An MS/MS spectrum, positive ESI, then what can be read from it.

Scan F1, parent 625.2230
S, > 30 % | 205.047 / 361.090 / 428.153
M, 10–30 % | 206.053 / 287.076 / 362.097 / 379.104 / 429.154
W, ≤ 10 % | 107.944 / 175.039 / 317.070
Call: Unassigned. tR 165 s.

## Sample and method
Source: Zea mays
Acquired on: Q-Exactive
Preparation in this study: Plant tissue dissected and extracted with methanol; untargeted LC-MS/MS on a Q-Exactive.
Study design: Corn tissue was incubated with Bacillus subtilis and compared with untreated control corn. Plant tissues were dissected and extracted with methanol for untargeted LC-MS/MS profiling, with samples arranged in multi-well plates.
Extract: methanol
Treatment: untreated control
Material: corn plant tissue
Data set: Corn-Bacillus Interaction V
Accession: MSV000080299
